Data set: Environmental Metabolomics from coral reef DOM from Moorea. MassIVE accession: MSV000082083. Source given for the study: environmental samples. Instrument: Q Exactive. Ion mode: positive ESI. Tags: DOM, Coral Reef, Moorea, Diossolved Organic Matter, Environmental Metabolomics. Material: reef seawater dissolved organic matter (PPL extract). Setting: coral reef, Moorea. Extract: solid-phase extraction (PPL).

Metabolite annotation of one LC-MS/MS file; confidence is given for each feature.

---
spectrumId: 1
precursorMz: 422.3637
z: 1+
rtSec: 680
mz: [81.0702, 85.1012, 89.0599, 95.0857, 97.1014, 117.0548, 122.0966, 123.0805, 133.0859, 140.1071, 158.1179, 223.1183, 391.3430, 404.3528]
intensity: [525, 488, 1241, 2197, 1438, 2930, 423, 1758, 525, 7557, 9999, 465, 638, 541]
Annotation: Likely formula C26H47NO3 ([M+H]+, ion C26H48NO3+). Likely class: Fatty Acyls. Confidence 0.76.
Peak assignments: 404.3528 C26H46NO2+ (loss of H2O); 158.1179 C8H16NO2+; 140.1071 C8H14NO+; 123.0805 C8H11O+; 122.0966 C8H12N+; 117.0548 C5H9O3+; 97.1014 C7H13+; 95.0857 C7H11+; 85.1012 C6H13+; 81.0702 C6H9+

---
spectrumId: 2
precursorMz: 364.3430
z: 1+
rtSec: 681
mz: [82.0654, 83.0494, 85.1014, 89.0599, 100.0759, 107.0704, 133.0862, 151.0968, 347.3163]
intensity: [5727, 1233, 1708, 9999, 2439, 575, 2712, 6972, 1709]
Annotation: Ion formula C20H46NO4+; adduct and structure open. Likely class: Organooxygen compounds. Confidence 1.00.
Peak assignments: 347.3163 C20H43O4+ (loss of NH3); 151.0968 C6H15O4+; 107.0704 C4H11O3+; 85.1014 C6H13+; 83.0494 C5H7O+

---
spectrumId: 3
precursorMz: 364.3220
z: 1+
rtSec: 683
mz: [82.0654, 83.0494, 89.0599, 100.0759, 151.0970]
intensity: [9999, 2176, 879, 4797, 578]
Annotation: Ion formula C23H42NO2+; adduct and structure open. Confidence 0.99.
Peak assignments: 100.0759 C5H10NO+; 83.0494 C5H7O+; 82.0654 C5H8N+

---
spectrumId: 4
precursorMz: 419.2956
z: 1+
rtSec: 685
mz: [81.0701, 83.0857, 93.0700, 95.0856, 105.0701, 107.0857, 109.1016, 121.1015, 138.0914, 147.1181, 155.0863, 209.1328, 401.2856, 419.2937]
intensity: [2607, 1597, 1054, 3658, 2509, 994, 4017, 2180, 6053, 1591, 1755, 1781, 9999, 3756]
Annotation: Ion formula C29H39O2+; adduct and structure open. Confidence 0.91.
Peak assignments: 419.2937 C29H39O2+ precursor; 401.2856 C29H37O+ (loss of H2O); 209.1328 C16H17+; 155.0863 C12H11+; 121.1015 C9H13+; 109.1016 C8H13+; 107.0857 C8H11+; 105.0701 C8H9+; 95.0856 C7H11+; 93.0700 C7H9+; 83.0857 C6H11+; 81.0701 C6H9+

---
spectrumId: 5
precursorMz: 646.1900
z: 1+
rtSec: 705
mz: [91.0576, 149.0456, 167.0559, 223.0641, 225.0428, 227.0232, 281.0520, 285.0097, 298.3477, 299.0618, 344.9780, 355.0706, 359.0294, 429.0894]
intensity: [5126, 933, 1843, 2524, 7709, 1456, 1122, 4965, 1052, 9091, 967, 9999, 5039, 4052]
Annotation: No annotation.

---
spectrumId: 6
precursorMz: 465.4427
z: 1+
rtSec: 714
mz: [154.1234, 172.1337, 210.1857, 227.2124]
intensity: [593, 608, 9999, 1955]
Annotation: Ion formula C29H57N2O2+; adduct and structure open. Confidence 0.96.
Peak assignments: 227.2124 C13H27N2O+; 210.1857 C13H24NO+; 172.1337 C9H18NO2+; 154.1234 C9H16NO+

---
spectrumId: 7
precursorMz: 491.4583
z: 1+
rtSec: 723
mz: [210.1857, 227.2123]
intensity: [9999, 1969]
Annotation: Ion formula C31H59N2O2+; adduct and structure open. Confidence 0.95.
Peak assignments: 227.2123 C13H27N2O+; 210.1857 C13H24NO+

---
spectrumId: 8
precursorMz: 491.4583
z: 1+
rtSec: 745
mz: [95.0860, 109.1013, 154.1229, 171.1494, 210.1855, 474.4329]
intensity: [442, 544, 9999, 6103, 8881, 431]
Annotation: Ion formula C31H59N2O2+; adduct and structure open. Confidence 0.94.
Peak assignments: 210.1855 C13H24NO+; 171.1494 C9H19N2O+; 154.1229 C9H16NO+; 109.1013 C8H13+; 95.0860 C7H11+
